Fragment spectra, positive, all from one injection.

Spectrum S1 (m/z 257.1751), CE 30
95.0862 100 C7H11+ (loss of C7H14O4)
81.0706 100 C6H9+ (loss of C8H16O4)
257.1748 75 precursor
67.0551 56 C5H7+ (loss of C9H18O4)
147.1176 24 C11H15+ (loss of C3H10O4)
85.0653 22 C5H9O+ (loss of C9H16O3)
141.8605 17
102.9911 15
57.0345 15 C3H5O+
52.9975 14
Assignment: Best ion formula, uncertain: C14H25O4+. Estimated probability 0.66. Retention time: 1.6 min.

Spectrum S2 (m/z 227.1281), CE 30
123.0811 100 C8H11O+ (loss of C4H8O3)
121.1018 57 C9H13+ (loss of C3H6O4)
109.1015 52 C8H13+ (loss of C4H6O4)
99.0811 47 C6H11O+ (loss of C6H8O3)
95.0861 46 C7H11+ (loss of C5H8O4)
169.0860 46 C9H13O3+ (loss of C3H6O)
135.1174 44 C10H15+ (loss of C2H4O4)
134.9953 41
163.0761 39 C10H11O2+ (loss of C2H8O2)
55.0552 38 C4H7+ (loss of C8H12O4)
57.0708 35 C4H9+ (loss of C8H10O4)
224.1432 35
109.0655 34 C7H9O+ (loss of C5H10O3)
137.1331 34 C10H17+ (loss of C2H2O4)
85.0660 34 C5H9O+ (loss of C7H10O3)
93.0706 34 C7H9+ (loss of C5H10O4)
142.9999 31
126.1162 30
83.9510 28
81.0707 28 C6H9+ (loss of C6H10O4)
Assignment: C12H19O4+; most likely C12H18O4 as [M+H]+. No structure assigned. Estimated probability 0.97. Retention time: 2.0 min.
Structure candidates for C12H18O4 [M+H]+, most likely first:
bis(prop-2-enyl) hexanedioate, C=CCOC(=O)CCCCC(=O)OCC=C (19%)
[(2E,6E)-8-acetyloxyocta-2,6-dienyl] acetate, CC(=O)OCC=CCCC=CCOC(C)=O (10%)
2-[(2E)-3,7-dimethylocta-2,6-dienoxy]-2-oxoacetic acid, CC(C)=CCCC(C)=CCOC(=O)C(=O)O (6%)
bis(2-methylprop-2-enyl) butanedioate, C=C(C)COC(=O)CCC(=O)OCC(=C)C (4%)
not listed (61%)

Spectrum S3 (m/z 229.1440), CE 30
109.1017 100 C8H13+ (loss of C4H8O4)
229.1430 43 precursor
67.0551 38 C5H7+ (loss of C7H14O4)
173.1178 23 C9H17O3+ (loss of C3H4O)
92.1061 17
92.1011 17
109.0651 12 C7H9O+ (loss of C5H12O3)
81.0707 11 C6H9+ (loss of C6H12O4)
51.9271 10
Assignment: C12H21O4+; most likely C12H20O4 as [M+H]+. No structure assigned. Estimated probability 0.93. Retention time: 1.7 min.

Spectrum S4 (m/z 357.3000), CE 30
121.1016 100 C9H13+
69.0707 97 C5H9+
83.0862 90 C6H11+
95.0862 90 C7H11+
247.2419 89
97.1017 84 C7H13+
135.1170 77 C10H15+
109.1017 69 C8H13+
81.0708 60 C6H9+
339.2896 53
265.2527 53
67.0551 51 C5H7+
59.0614 46
107.0865 46 C8H11+
149.1326 44 C11H17+
123.1171 34 C9H15+
57.0707 33 C4H9+
92.1020 32
97.0653 32 C6H9O+
85.1018 32 C6H13+
97.0742 23
55.0551 22 C4H7+
316.7034 21
280.3046 20
63.0604 19
Assignment: [M+H]+ of MG 18:1, C21H40O4. Estimated probability 0.93. Retention time: 2.0 min.

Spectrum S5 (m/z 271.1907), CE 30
95.0863 100 C7H11+ (loss of C8H16O4)
81.0709 49 C6H9+ (loss of C9H18O4)
271.1891 48 precursor
109.1017 40 C8H13+ (loss of C7H14O4)
161.1325 32 C12H17+ (loss of C3H10O4)
92.1033 31
67.0551 19 C5H7+
97.0653 16 C6H9O+ (loss of C9H18O3)
137.1320 14
229.2160 12
184.9863 11
69.0706 11 C5H9+
57.0709 10 C4H9+
Assignment: Ion formula C15H27O4+; adduct and structure open. Estimated probability 0.99. Retention time: 1.6 min.

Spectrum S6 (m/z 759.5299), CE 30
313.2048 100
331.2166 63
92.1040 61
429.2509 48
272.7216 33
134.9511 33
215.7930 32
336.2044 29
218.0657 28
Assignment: No annotation. Retention time: 2.0 min.

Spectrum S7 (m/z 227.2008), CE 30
121.1017 100 C9H13+ (loss of C5H14O2)
123.0808 92 C8H11O+ (loss of C6H16O)
92.1024 67
109.1019 59 C8H13+ (loss of C6H14O2)
95.0860 57 C7H11+ (loss of C7H16O2)
69.0708 48 C5H9+ (loss of C9H18O2)
151.1486 48 C11H19+ (loss of C3H8O2)
85.0654 45 C5H9O+ (loss of C9H18O)
107.0865 40 C8H11+ (loss of C6H16O2)
93.0705 39 C7H9+ (loss of C7H18O2)
227.2005 38 precursor
167.1080 35
178.0011 33
163.1122 33
85.9755 28
157.9319 28
97.0653 28 C6H9O+ (loss of C8H18O)
81.9147 27
Assignment: Ion formula C14H27O2+; adduct and structure open. Estimated probability 0.96. Retention time: 2.0 min.
Structure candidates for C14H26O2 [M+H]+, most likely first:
9E-Dodecenyl acetate, CCC=CCCCCCCCCOC(C)=O (30%)
8E-Dodecenyl acetate, CCCC=CCCCCCCCOC(C)=O (9%)
not listed (61%)

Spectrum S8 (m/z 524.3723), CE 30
184.0734 100 C5H15NO4P+
104.1076 83 C5H14NO+
86.0970 15 C5H12N+
524.3705 8 precursor
506.3589 7
125.0002 6 C2H6O4P+
60.0817 4 C3H10N+
92.1030 4
84.9522 3
384.3753 2
185.0207 2
74.0581 2
Assignment: [M+H]+ of LPC 18:0, C26H54NO7P (rule-based lipid annotation). Retention time: 1.8 min.

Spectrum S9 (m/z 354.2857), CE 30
103.0759 100 C5H11O2+
59.0501 17 C3H7O+
87.0449 13 C4H7O2+
255.0970 10
254.7969 9
255.2977 9
101.9579 8
Assignment: C17H40NO6+; most likely C17H36O6 as [M+NH4]+. No structure assigned. Class: Organooxygen compounds. Estimated probability 0.91. Retention time: 1.8 min.
Structure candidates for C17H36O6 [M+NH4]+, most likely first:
CCCCOCCOCCOCOCCOCCOCCCC (24%)
not listed (76%)

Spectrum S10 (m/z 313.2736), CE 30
313.2741 100 precursor
57.0709 66 C4H9+
71.0864 58 C5H11+
85.1019 35 C6H13+
95.0862 28 C7H11+
81.0707 21 C6H9+
83.0864 20 C6H11+
57.0345 19 C3H5O+
109.1017 19 C8H13+
69.0708 12 C5H9+
257.2479 12
97.1019 10 C7H13+
67.0551 9 C5H7+
123.1172 7 C9H15+ (loss of C10H22O3)
239.2375 6 C16H31O+ (loss of C3H6O2)
55.0552 5 C4H7+
89.0605 5
103.0756 5 C5H11O2+
137.1328 4 C10H17+ (loss of C9H20O3)
99.1173 3 C7H15+
111.1172 3 C8H15+
139.1120 2
92.1033 2
221.2272 1
101.0600 1
165.1640 1
250.8003 1
117.0919 1
50.0554 1
Assignment: Ion formula C19H37O3+; adduct and structure open. Class: Glycerolipids. Estimated probability 1.00. Retention time: 1.9 min.

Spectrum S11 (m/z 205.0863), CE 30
149.0235 100 C8H5O3+ (loss of C4H8)
57.0709 34 C4H9+ (loss of C8H4O3)
92.1014 3
92.1061 2
97.9823 1
Assignment: Ion formula C12H13O3+; adduct and structure open. Estimated probability 0.94. Retention time: 2.0 min.
Structure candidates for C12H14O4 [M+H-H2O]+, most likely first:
Monobutyl phthalate, CCCCOC(=O)c1ccccc1C(=O)O (30%)
Diethyl phthalate, CCOC(=O)c1ccccc1C(=O)OCC (9%)
not listed (61%)

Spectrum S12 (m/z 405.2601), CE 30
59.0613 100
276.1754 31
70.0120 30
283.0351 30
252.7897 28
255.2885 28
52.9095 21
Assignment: Unassigned. Retention time: 1.8 min.

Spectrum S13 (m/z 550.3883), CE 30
184.0738 100 C5H15NO4P+
104.1075 55 C5H14NO+
92.1015 38
328.0858 36
216.2568 35
547.4637 32
50.9886 29
Assignment: Lipid: LPC 20:1 (C28H56NO7P, [M+H]+). Retention time: 1.9 min.

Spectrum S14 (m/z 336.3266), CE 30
95.0863 100 C7H11+
319.2980 65
81.0706 61 C6H9+
83.0863 60 C6H11+
69.0708 55 C5H9+
97.1015 51 C7H13+
116.1060 43
92.1007 41
301.2889 41
266.9882 36
109.1019 35 C8H13+
118.0264 35
187.8449 33
Assignment: Ion formula C22H42NO+; adduct and structure open. Estimated probability 0.96. Retention time: 1.7 min.

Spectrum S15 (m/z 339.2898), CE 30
339.2897 100 precursor
95.0860 73 C7H11+
83.0861 65 C6H11+
109.1014 59 C8H13+
69.0708 54 C5H9+
107.0866 47 C8H11+
121.1015 46 C9H13+
55.0552 41 C4H7+
135.1171 39 C10H15+
81.0706 32 C6H9+
57.0709 32 C4H9+
97.0654 31 C6H9O+
Assignment: Ion formula C21H39O3+; adduct and structure open. Estimated probability 1.00. Retention time: 2.0 min.

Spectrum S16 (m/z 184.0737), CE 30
184.0735 100 precursor
86.0972 42 C5H12N+ (loss of H3PO4)
125.0002 27 C2H6O4P+ (loss of C3H9N)
119.0193 13
60.0818 11 C3H10N+ (loss of C2H5O4P)
101.0089 7
142.0348 5
124.0842 3
92.1025 3
137.0300 3
154.8074 2
82.0649 2 C5H8N+ (loss of H7O4P)
81.0707 2
60.0842 2
82.0141 2
Assignment: Ion formula C5H15NO4P+; adduct and structure open. Estimated probability 1.00. Retention time: 1.9 min.

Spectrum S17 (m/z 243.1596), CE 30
81.0706 100 C6H9+ (loss of C7H14O4)
243.1593 64 precursor
67.0551 43 C5H7+ (loss of C8H16O4)
123.1169 37 C9H15+ (loss of C4H8O4)
133.1018 24 C10H13+ (loss of C3H10O4)
85.0652 24 C5H9O+ (loss of C8H14O3)
91.0549 21 C7H7+ (loss of C6H16O4)
187.1331 18 C10H19O3+ (loss of C3H4O)
169.1219 18
71.0500 14 C4H7O+ (loss of C9H16O3)
Assignment: Ion formula C13H23O4+; adduct and structure open. Estimated probability 1.00. Retention time: 1.7 min.
Structure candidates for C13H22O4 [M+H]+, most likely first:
O=C(CCCCCCCC1CO1)OCC1CO1 (in silico) (8%)
not listed (92%)

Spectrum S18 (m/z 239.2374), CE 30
57.0709 100 C4H9+ (loss of C12H22O)
71.0864 70 C5H11+ (loss of C11H20O)
95.0862 57 C7H11+ (loss of C9H20O)
81.0707 37 C6H9+ (loss of C10H22O)
85.1019 34 C6H13+ (loss of C10H18O)
109.1018 25 C8H13+ (loss of C8H18O)
83.0862 24 C6H11+ (loss of C10H20O)
67.0552 20 C5H7+ (loss of C11H24O)
69.0708 18 C5H9+ (loss of C11H22O)
97.1018 11 C7H13+ (loss of C9H18O)
123.1172 9 C9H15+ (loss of C7H16O)
55.0552 8 C4H7+ (loss of C12H24O)
123.0805 6
89.0607 6
92.1033 4
85.0658 4
Assignment: Ion formula C16H31O+; adduct and structure open. Class: Fatty Acyls. Estimated probability 1.00. Retention time: 1.9 min.

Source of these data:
Organism or sample type: Homo sapiens
MS platform: Thermo Q Exactive Orbitrap
Strain: A375
Method: positive ion mode, C18 reversed phase
Extract: methanol
Material: melanoma cells
Sample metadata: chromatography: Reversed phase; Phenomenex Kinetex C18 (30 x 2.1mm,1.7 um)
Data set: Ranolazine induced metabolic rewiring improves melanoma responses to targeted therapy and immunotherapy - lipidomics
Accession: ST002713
